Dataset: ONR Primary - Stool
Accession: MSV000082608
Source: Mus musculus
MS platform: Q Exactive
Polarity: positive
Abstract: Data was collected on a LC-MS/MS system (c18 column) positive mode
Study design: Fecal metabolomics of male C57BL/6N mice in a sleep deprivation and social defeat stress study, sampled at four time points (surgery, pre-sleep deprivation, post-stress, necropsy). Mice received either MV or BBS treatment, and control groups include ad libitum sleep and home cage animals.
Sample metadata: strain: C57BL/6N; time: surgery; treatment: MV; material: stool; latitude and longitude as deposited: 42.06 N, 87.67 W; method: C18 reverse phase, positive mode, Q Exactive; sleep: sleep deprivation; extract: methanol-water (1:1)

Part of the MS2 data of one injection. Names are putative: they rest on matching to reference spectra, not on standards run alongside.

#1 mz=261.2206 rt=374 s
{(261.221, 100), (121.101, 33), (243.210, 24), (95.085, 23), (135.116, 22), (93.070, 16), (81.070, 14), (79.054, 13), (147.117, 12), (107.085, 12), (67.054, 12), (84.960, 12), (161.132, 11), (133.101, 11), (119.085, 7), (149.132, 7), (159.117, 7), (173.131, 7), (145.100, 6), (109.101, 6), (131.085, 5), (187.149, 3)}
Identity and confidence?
Composition C18H29O+; not identified further. Estimated probability 1.00.
Assigned peaks: 67.054: C5H7+ | 79.054: C6H7+ | 81.070: C6H9+ | 93.070: C7H9+ | 95.085: C7H11+ | 107.085: C8H11+ | 109.101: C8H13+ | 119.085: C9H11+ | 121.101: C9H13+ | 131.085: C10H11+ | 133.101: C10H13+ | 135.116: C10H15+ | 145.100: C11H13+ | 147.117: C11H15+ | 149.132: C11H17+ | 159.117: C12H15+ | 161.132: C12H17+ | 173.131: C13H17+ (C5H12O lost) | 187.149: C14H19+ (C4H10O lost) | 243.210: C18H27+ (H2O lost) | 261.221: C18H29O+ precursor

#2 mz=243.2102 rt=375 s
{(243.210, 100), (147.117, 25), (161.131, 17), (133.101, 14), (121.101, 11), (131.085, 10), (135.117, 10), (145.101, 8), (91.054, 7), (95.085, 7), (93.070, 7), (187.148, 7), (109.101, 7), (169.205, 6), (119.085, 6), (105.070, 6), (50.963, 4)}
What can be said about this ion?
Composition C18H27+; not identified further. Estimated probability 1.00.
Assigned peaks: 91.054: C7H7+ | 93.070: C7H9+ | 95.085: C7H11+ | 105.070: C8H9+ | 109.101: C8H13+ | 119.085: C9H11+ | 121.101: C9H13+ | 131.085: C10H11+ | 133.101: C10H13+ | 135.117: C10H15+ | 145.101: C11H13+ (C7H14 lost) | 147.117: C11H15+ (C7H12 lost) | 161.131: C12H17+ (C6H10 lost) | 187.148: C14H19+ (C4H8 lost) | 243.210: C18H27+ precursor

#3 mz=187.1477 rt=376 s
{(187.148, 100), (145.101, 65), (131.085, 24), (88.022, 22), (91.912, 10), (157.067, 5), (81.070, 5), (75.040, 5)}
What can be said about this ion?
Composition C14H19+; not identified further. Estimated probability 1.00.
Assigned peaks: 81.070: C6H9+ | 131.085: C10H11+ (C4H8 lost) | 145.101: C11H13+ (C3H6 lost) | 187.148: C14H19+ precursor

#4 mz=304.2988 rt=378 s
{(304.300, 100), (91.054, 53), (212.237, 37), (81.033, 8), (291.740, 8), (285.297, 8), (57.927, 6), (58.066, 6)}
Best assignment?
Composition C21H38N+; not identified further. Class: Benzene and substituted derivatives. Estimated probability 1.00.
Assigned peaks: 58.066: C3H8N+ | 91.054: C7H7+ | 212.237: C14H30N+ (C7H8 lost) | 304.300: C21H38N+ precursor

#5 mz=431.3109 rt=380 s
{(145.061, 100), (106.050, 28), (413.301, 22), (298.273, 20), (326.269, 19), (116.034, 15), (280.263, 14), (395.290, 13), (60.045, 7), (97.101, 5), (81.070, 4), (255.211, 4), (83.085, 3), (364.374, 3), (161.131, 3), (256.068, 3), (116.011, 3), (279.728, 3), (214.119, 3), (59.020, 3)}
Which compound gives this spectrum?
C22H43N2O6+; most likely C22H42N2O6 as [M+H]+. No structure assigned. Class: Carboxylic acids and derivatives. Estimated probability 0.97.
Assigned peaks: 60.045: C2H6NO+ | 97.101: C7H13+ | 106.050: C3H8NO3+ | 116.034: C4H6NO3+ | 145.061: C5H9N2O3+ | 280.263: C18H34NO+ | 298.273: C18H36NO2+ | 326.269: C19H36NO3+ | 395.290: C22H39N2O4+ (2 H2O lost) | 413.301: C22H41N2O5+ (H2O lost)
Structure candidates for C22H42N2O6 [M+H]+, most likely first: 30% N-3-hydroxy-13-methyl-hexadecanoyl glycyl-serine, CC(C)CCCCCCCCCCCC(O)CC(=O)NCC(=O)NC(CO)C(=O)O | 3% CCCCCCCCCCCCCCC(O)CC(=O)NCC(=O)NC(CO)C(=O)O (in silico) | 3% CCCC(C)CCCCCCCCCC(O)CC(=O)NCC(=O)NC(CO)C(=O)O | 64% something else

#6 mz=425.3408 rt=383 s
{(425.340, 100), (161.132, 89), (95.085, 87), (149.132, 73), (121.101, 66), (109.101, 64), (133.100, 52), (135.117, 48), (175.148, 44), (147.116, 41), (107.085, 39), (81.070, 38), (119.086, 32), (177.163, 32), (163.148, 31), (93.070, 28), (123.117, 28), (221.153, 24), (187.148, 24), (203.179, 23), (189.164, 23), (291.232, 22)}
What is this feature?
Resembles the [M+H]+ spectrum of a known compound (CC(=CCCC(C)C1CCC2(C)C3=CCC4C(C)(C)C(=O)CCC4(C)C3CCC12C)C(=O)O, m/z 455.3520); the precursor differs by -CH2O. 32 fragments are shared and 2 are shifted. Likely C29H44O2, observed as [M+H]+. The formula is firmer than the structure.
Assigned peaks: 81.070: C6H9+ | 93.070: C7H9+ | 95.085: C7H11+ | 107.085: C8H11+ | 109.101: C8H13+ | 119.086: C9H11+ | 121.101: C9H13+ | 123.117: C9H15+ | 133.100: C10H13+ | 135.117: C10H15+ | 147.116: C11H15+ | 149.132: C11H17+ | 161.132: C12H17+ | 163.148: C12H19+ | 175.148: C13H19+ | 177.163: C13H21+ | 187.148: C14H19+ | 189.164: C14H21+ | 203.179: C15H23+ | 221.153: C14H21O2+ | 425.340: C29H45O2+ precursor

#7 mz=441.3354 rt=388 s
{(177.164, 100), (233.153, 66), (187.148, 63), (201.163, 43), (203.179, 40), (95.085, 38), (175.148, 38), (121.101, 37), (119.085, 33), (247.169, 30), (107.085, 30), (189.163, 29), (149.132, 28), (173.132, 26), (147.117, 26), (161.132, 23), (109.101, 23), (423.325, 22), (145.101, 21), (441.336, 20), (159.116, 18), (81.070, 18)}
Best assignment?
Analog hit: Obeticholic acid | CCC1C(O)C2C3CCC(C(C)CCC(=O)O)C3(C)CCC2C2(C)CCC(O)CC12 | [M+H-2H2O]+ | delta +56.0262 | +C3H4O. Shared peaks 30, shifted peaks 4. Ion formula C29H45O3+. The link is tentative.
Assigned peaks: 81.070: C6H9+ | 95.085: C7H11+ | 107.085: C8H11+ | 109.101: C8H13+ | 119.085: C9H11+ | 121.101: C9H13+ | 145.101: C11H13+ | 147.117: C11H15+ | 149.132: C11H17+ | 159.116: C12H15+ | 161.132: C12H17+ | 173.132: C13H17+ | 175.148: C13H19+ | 177.164: C13H21+ | 187.148: C14H19+ | 189.163: C14H21+ | 201.163: C15H21+ | 203.179: C15H23+ | 233.153: C15H21O2+ | 247.169: C16H23O2+ | 441.336: C29H45O3+ precursor

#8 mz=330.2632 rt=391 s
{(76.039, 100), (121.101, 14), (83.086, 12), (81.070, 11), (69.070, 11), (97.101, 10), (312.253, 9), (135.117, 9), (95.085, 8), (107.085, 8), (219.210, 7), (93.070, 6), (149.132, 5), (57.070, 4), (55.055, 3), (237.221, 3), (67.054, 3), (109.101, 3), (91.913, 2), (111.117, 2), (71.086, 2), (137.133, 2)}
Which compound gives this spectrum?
3-hydroxyhexadecanoyl glycine, C18H35NO4, [M+H]+, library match (level 2). SMILES C(CCCCCCCC)CCCCC(O)CC(=O)NCC(=O)O The spectrum does not place double bonds or branches. Belongs to Organic acids and derivatives / Carboxylic acids and derivatives.
Assigned peaks: 55.055: C4H7+ | 57.070: C4H9+ | 67.054: C5H7+ | 69.070: C5H9+ | 71.086: C5H11+ | 76.039: C2H6NO2+ | 81.070: C6H9+ | 83.086: C6H11+ | 93.070: C7H9+ | 95.085: C7H11+ | 97.101: C7H13+ | 107.085: C8H11+ | 109.101: C8H13+ | 111.117: C8H15+ | 121.101: C9H13+ | 135.117: C10H15+ | 137.133: C10H17+ | 149.132: C11H17+ | 219.210: C16H27+ | 237.221: C16H29O+ (C2H7NO3 lost) | 312.253: C18H34NO3+ (H2O lost)

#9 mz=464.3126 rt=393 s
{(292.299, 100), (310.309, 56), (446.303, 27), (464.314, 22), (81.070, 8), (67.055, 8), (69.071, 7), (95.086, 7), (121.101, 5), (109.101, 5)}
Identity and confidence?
Lipid LPE O-18:2 (C23H46NO6P, [M+H]+); chains and positions are not fixed. Estimated probability 0.95.
Assigned peaks: 67.055: C5H7+ | 69.071: C5H9+ | 81.070: C6H9+ | 95.086: C7H11+ | 109.101: C8H13+ | 121.101: C9H13+ | 292.299: C20H38N+ | 310.309: C20H40NO+ | 446.303: C23H45NO5P+ (H2O lost) | 464.314: C23H47NO6P+ precursor

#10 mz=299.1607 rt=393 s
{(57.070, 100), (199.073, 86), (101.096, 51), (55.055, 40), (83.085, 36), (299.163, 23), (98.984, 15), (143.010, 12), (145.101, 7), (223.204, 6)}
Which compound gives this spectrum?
Level 2: Bis(2-butoxyethyl) hydrogen phosphate | C12H27O6P | [M+H]+ | CCCCOCCOP(=O)(O)OCCOCCCC.
Assigned peaks: 55.055: C4H7+ | 57.070: C4H9+ (*CCCC) | 83.085: C6H11+ | 98.984: H4O4P+ | 101.096: C6H13O+ (*CCOCCCC) | 143.010: C2H8O5P+ | 199.073: C6H16O5P+ (*OP(=O)(O)OCCOCCCC) | 299.163: C12H28O6P+ precursor

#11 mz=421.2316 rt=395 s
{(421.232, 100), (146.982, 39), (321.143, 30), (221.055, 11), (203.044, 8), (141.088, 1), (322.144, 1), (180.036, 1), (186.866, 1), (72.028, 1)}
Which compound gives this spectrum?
C18H39NaO7P+; most likely C18H39O7P as [M+Na]+. No structure assigned. Class: Organic phosphoric acids and derivatives. Estimated probability 1.00.
Assigned peaks: 146.982: C2H5NaO4P+ | 203.044: C6H13NaO4P+ | 221.055: C6H15NaO5P+ | 321.143: C12H27NaO6P+ | 421.232: C18H39NaO7P+ precursor
Structure candidates for C18H39O7P [M+Na]+, most likely first: 17% Tri(butoxyethyl)phosphate, CCCCOCCOP(=O)(OCCOCCCC)OCCOCCCC | 83% something else

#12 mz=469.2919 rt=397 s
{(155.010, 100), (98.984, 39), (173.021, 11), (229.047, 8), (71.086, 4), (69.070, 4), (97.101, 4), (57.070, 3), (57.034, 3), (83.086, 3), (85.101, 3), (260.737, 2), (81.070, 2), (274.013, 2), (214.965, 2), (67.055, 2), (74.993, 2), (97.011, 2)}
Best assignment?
Lipid LPG O-16:1 (C22H45O8P, [M+H]+); chains and positions are not fixed. Estimated probability 0.92.
Assigned peaks: 98.984: H4O4P+ | 155.010: C3H8O5P+ | 173.021: C3H10O6P+ | 229.047: C6H14O7P+

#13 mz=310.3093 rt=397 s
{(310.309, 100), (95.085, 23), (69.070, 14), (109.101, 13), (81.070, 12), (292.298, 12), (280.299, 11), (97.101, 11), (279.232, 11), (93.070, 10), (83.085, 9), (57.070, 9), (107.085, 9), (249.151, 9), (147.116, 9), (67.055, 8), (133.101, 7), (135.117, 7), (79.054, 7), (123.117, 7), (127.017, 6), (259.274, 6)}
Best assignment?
Tentative composition C20H40NO+. Estimated probability 0.84.
Assigned peaks: 57.070: C4H9+ | 67.055: C5H7+ | 69.070: C5H9+ | 79.054: C6H7+ | 81.070: C6H9+ | 83.085: C6H11+ | 93.070: C7H9+ | 95.085: C7H11+ | 97.101: C7H13+ | 107.085: C8H11+ | 109.101: C8H13+ | 123.117: C9H15+ | 133.101: C10H13+ | 135.117: C10H15+ | 147.116: C11H15+ | 280.299: C19H38N+ (CH2O lost) | 292.298: C20H38N+ (H2O lost) | 310.309: C20H40NO+ precursor

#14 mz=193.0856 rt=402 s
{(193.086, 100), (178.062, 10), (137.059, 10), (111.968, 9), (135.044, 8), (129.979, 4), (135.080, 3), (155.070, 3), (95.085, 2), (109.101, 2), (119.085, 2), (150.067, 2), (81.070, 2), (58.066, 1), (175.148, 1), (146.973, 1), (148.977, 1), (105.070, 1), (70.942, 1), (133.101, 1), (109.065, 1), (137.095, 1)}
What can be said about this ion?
Composition C11H13O3+; not identified further. Estimated probability 0.99.
Assigned peaks: 81.070: C6H9+ | 95.085: C7H11+ (C4H2O3 lost) | 105.070: C8H9+ (C3H4O3 lost) | 109.065: C7H9O+ (C4H4O2 lost) | 109.101: C8H13+ (C3O3 lost) | 119.085: C9H11+ (C2H2O3 lost) | 135.044: C8H7O2+ (C3H6O lost) | 135.080: C9H11O+ (C2H2O2 lost) | 137.059: C8H9O2+ (C3H4O lost) | 137.095: C9H13O+ (C2O2 lost) | 150.067: C9H10O2+• | 155.070: C8H11O3+ (C3H2 lost) | 178.062: C10H10O3+• | 193.086: C11H13O3+ precursor

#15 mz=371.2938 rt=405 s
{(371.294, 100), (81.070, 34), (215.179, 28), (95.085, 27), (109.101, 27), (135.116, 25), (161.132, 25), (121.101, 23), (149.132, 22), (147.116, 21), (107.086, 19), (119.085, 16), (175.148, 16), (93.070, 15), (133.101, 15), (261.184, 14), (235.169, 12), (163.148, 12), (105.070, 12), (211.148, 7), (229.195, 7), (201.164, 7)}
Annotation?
Composition C25H39O2+; not identified further. Class: Steroids and steroid derivatives. Estimated probability 1.00.
Assigned peaks: 81.070: C6H9+ | 93.070: C7H9+ | 95.085: C7H11+ | 105.070: C8H9+ | 107.086: C8H11+ | 109.101: C8H13+ | 119.085: C9H11+ | 121.101: C9H13+ | 133.101: C10H13+ | 135.116: C10H15+ | 147.116: C11H15+ | 149.132: C11H17+ | 161.132: C12H17+ | 163.148: C12H19+ | 175.148: C13H19+ | 201.164: C15H21+ | 211.148: C16H19+ | 215.179: C16H23+ | 229.195: C17H25+ | 235.169: C15H23O2+ | 261.184: C17H25O2+ | 371.294: C25H39O2+ precursor

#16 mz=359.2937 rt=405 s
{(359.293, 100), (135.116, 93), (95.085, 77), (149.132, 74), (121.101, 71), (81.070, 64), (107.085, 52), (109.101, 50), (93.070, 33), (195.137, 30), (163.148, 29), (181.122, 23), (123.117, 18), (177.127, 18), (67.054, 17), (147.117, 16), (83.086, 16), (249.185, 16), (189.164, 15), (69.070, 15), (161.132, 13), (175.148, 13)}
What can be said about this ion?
Level 2: Lithocholic acid | C24H40O3 | [M+H-H2O]+ | CC(CCC(=O)O)C1CCC2C3CCC4CC(O)CCC4(C)C3CCC12C. Class: Lipids and lipid-like molecules / Steroids and steroid derivatives.
Assigned peaks: 67.054: C5H7+ | 69.070: C5H9+ | 81.070: C6H9+ | 83.086: C6H11+ | 93.070: C7H9+ | 95.085: C7H11+ | 107.085: C8H11+ | 109.101: C8H13+ | 121.101: C9H13+ | 123.117: C9H15+ | 135.116: C10H15+ | 147.117: C11H15+ | 149.132: C11H17+ | 161.132: C12H17+ | 163.148: C12H19+ | 175.148: C13H19+ | 177.127: C12H17O+ | 181.122: C11H17O2+ | 189.164: C14H21+ | 195.137: C12H19O2+ | 249.185: C16H25O2+ | 359.293: C24H39O2+ precursor

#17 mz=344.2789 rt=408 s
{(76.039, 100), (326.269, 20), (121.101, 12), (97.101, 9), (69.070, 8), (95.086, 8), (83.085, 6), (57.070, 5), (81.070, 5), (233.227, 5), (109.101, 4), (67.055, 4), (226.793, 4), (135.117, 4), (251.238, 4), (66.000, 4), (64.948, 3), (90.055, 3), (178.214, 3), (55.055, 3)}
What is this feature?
Composition C19H38NO4+; not identified further. Class: Carboxylic acids and derivatives. Estimated probability 1.00.
Assigned peaks: 57.070: C4H9+ | 67.055: C5H7+ | 69.070: C5H9+ | 76.039: C2H6NO2+ | 81.070: C6H9+ | 83.085: C6H11+ | 95.086: C7H11+ | 97.101: C7H13+ | 109.101: C8H13+ | 121.101: C9H13+ | 135.117: C10H15+ | 233.227: C17H29+ | 326.269: C19H36NO3+ (H2O lost)

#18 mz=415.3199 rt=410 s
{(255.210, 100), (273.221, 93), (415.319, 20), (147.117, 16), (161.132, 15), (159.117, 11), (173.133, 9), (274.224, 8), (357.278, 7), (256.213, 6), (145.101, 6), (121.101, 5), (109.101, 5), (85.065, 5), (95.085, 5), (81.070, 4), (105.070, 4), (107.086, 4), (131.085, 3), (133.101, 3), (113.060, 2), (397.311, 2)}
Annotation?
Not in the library, but it fragments like Tigogenin (CC1CCC2(OC1)OC1CC3C4CCC5CC(O)CCC5(C)C4CCC3(C)C1C2C) offset by -2.0157 = -H2. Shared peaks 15, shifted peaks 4. Formula C27H42O3, [M+H]+. Likely change: two fewer hydrogens (one more ring or double bond). The formula is firmer than the structure.
Assigned peaks: 81.070: C6H9+ | 95.085: C7H11+ | 105.070: C8H9+ | 107.086: C8H11+ | 109.101: C8H13+ | 121.101: C9H13+ | 131.085: C10H11+ | 133.101: C10H13+ | 145.101: C11H13+ | 147.117: C11H15+ | 159.117: C12H15+ | 161.132: C12H17+ | 173.133: C13H17+ | 255.210: C19H27+ | 273.221: C19H29O+ | 415.319: C27H43O3+ precursor

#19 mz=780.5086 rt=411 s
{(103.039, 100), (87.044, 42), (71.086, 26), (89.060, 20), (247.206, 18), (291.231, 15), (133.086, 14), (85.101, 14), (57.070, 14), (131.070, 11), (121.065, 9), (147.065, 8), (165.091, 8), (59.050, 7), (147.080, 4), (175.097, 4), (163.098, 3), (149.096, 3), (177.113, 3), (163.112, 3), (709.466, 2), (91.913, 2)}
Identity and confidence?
C39H74NO14+; most likely C39H70O14 as [M+NH4]+. No structure assigned. Class: Phenol ethers. Estimated probability 0.99.
Assigned peaks: 57.070: C4H9+ | 59.050: C3H7O+ | 71.086: C5H11+ | 85.101: C6H13+ | 87.044: C4H7O2+ | 89.060: C4H9O2+ | 103.039: C4H7O3+ | 121.065: C8H9O+ | 131.070: C6H11O3+ | 133.086: C6H13O3+ | 147.065: C6H11O4+ | 147.080: C10H11O+ | 165.091: C10H13O2+ | 175.097: C8H15O4+ | 247.206: C17H27O+ | 291.231: C19H31O2+
Structure candidates for C39H70O14 [M+NH4]+, most likely first: 43% CCCCCCCCCc1ccc(OCCOCCOCCOCCOCCOCCOCCOCCOCCOCCOCCOCC(=O)O)cc1 | 6% CCC(C)CCC(CC)c1ccc(OCCOCCOCCOCCOCCOCCOCCOCCOCCOCCOCCOCC(=O)O)cc1 | 51% something else

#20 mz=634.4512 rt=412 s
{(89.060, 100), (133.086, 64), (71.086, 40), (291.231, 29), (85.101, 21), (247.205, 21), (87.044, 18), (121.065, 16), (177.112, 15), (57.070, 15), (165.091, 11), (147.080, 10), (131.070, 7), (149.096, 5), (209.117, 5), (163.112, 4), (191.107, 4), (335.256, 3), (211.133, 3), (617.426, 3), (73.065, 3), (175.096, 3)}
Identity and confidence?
Putatively Nonoxynol-9 (C33H60O10, [M+NH4]+): CCCCCCCCCc1ccc(OCCOCCOCCOCCOCCOCCOCCOCCOCCO)cc1. Class: Benzenoids / Phenol ethers.
Assigned peaks: 57.070: C4H9+ (*CCCC) | 71.086: C5H11+ (*CCCCC) | 85.101: C6H13+ (*CCCCCC) | 87.044: C4H7O2+ | 89.060: C4H9O2+ (*CCOCCO) | 121.065: C8H9O+ | 131.070: C6H11O3+ | 133.086: C6H13O3+ (*CCOCCOCCO) | 147.080: C10H11O+ | 149.096: C10H13O+ | 163.112: C11H15O+ | 165.091: C10H13O2+ | 175.096: C8H15O4+ | 177.112: C8H17O4+ (*CCOCCOCCOCCO) | 191.107: C12H15O2+ | 209.117: C12H17O3+ | 211.133: C12H19O3+ | 247.205: C17H27O+ (*CCOc1ccc(CCCCCCCCC)cc1) | 291.231: C19H31O2+ (*CCOCCOc1ccc(CCCCCCCCC)cc1) | 335.256: C21H35O3+ (*CCOCCOCCOc1ccc(CCCCCCCCC)cc1) | 617.426: C33H61O10+ (NH3 lost)

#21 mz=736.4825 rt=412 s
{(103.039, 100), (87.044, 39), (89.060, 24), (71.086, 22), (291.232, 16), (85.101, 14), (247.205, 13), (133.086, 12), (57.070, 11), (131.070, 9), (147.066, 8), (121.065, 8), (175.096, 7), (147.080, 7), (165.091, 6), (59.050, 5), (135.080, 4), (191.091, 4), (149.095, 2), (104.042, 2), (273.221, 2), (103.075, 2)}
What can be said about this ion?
C37H70NO13+; most likely C37H66O13 as [M+NH4]+. No structure assigned. Class: Phenol ethers. Estimated probability 1.00.
Assigned peaks: 57.070: C4H9+ | 59.050: C3H7O+ | 71.086: C5H11+ | 85.101: C6H13+ | 87.044: C4H7O2+ | 89.060: C4H9O2+ | 103.039: C4H7O3+ | 121.065: C8H9O+ | 131.070: C6H11O3+ | 133.086: C6H13O3+ | 147.066: C6H11O4+ | 147.080: C10H11O+ | 165.091: C10H13O2+ | 175.096: C8H15O4+ | 247.205: C17H27O+ | 291.232: C19H31O2+
Structure candidates for C37H66O13 [M+NH4]+, most likely first: 45% CCCCCCCCCc1ccc(OCCOCCOCCOCCOCCOCCOCCOCCOCCOCCOCC(=O)O)cc1 | 7% CCC(C)CCC(CC)c1ccc(OCCOCCOCCOCCOCCOCCOCCOCCOCCOCCOCC(=O)O)cc1 | 48% something else

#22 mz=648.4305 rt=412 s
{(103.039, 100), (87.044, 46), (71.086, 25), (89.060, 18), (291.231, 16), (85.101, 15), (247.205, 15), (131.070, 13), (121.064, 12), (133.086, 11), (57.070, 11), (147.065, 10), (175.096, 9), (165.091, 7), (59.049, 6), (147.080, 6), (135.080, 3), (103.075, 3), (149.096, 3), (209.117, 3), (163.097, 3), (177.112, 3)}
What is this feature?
Level 3: related to the [M+NH4]+ ion of Nonoxynol-9, CCCCCCCCCc1ccc(OCCOCCOCCOCCOCCOCCOCCOCCOCCO)cc1, with +O -H2 (+13.9793 Da). 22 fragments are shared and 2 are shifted. That gives C33H58O11 ([M+NH4]+). Suggests CH2 oxidized to a carbonyl. The formula is firmer than the structure.
Assigned peaks: 57.070: C4H9+ | 71.086: C5H11+ | 85.101: C6H13+ | 87.044: C4H7O2+ | 89.060: C4H9O2+ | 103.039: C4H7O3+ | 121.064: C8H9O+ | 131.070: C6H11O3+ | 133.086: C6H13O3+ | 135.080: C9H11O+ | 147.065: C6H11O4+ | 147.080: C10H11O+ | 149.096: C10H13O+ | 165.091: C10H13O2+ | 175.096: C8H15O4+ | 177.112: C8H17O4+ | 209.117: C12H17O3+ | 247.205: C17H27O+ | 291.231: C19H31O2+

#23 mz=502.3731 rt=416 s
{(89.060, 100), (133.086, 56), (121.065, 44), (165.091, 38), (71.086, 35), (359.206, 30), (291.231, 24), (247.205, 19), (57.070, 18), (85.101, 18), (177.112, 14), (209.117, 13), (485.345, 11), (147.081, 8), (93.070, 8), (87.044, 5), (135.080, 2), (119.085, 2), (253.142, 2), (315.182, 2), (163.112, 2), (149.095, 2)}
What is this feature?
Composition C27H52NO7+; not identified further. Class: Benzene and substituted derivatives. Estimated probability 1.00.
Assigned peaks: 57.070: C4H9+ | 71.086: C5H11+ | 85.101: C6H13+ | 87.044: C4H7O2+ | 93.070: C7H9+ | 121.065: C8H9O+ | 147.081: C10H11O+ | 165.091: C10H13O2+ | 209.117: C12H17O3+ | 247.205: C17H27O+ | 359.206: C18H31O7+ | 485.345: C27H49O7+ (NH3 lost)

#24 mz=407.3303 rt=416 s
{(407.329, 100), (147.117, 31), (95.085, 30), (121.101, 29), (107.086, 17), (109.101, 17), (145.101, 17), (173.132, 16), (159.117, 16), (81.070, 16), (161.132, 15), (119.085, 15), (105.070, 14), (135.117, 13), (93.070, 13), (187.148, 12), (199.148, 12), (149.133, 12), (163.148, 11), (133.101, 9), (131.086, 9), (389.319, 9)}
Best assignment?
Composition C29H43O+; not identified further. Estimated probability 0.94.
Assigned peaks: 81.070: C6H9+ | 93.070: C7H9+ | 95.085: C7H11+ | 105.070: C8H9+ | 107.086: C8H11+ | 109.101: C8H13+ | 119.085: C9H11+ | 121.101: C9H13+ | 131.086: C10H11+ | 133.101: C10H13+ | 135.117: C10H15+ | 145.101: C11H13+ | 147.117: C11H15+ | 149.133: C11H17+ | 159.117: C12H15+ | 161.132: C12H17+ | 163.148: C12H19+ | 173.132: C13H17+ | 187.148: C14H19+ | 199.148: C15H19+ | 389.319: C29H41+ (H2O lost) | 407.329: C29H43O+ precursor

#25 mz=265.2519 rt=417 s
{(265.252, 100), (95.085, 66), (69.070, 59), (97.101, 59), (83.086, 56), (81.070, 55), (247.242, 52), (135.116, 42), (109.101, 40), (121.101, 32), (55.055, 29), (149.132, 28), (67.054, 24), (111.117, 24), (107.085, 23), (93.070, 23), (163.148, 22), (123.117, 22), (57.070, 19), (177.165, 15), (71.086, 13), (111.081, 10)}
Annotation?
[M+H-H2O]+ of FA 18:1, C18H34O2; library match, given at the level the spectrum supports. Belongs to fatty acid.
Assigned peaks: 55.055: C4H7+ | 57.070: C4H9+ | 67.054: C5H7+ | 69.070: C5H9+ | 71.086: C5H11+ | 81.070: C6H9+ | 83.086: C6H11+ | 93.070: C7H9+ | 95.085: C7H11+ | 97.101: C7H13+ | 107.085: C8H11+ | 109.101: C8H13+ | 111.081: C7H11O+ | 111.117: C8H15+ | 121.101: C9H13+ | 123.117: C9H15+ | 135.116: C10H15+ | 149.132: C11H17+ | 163.148: C12H19+ | 247.242: C18H31+ (H2O lost) | 265.252: C18H33O+ precursor
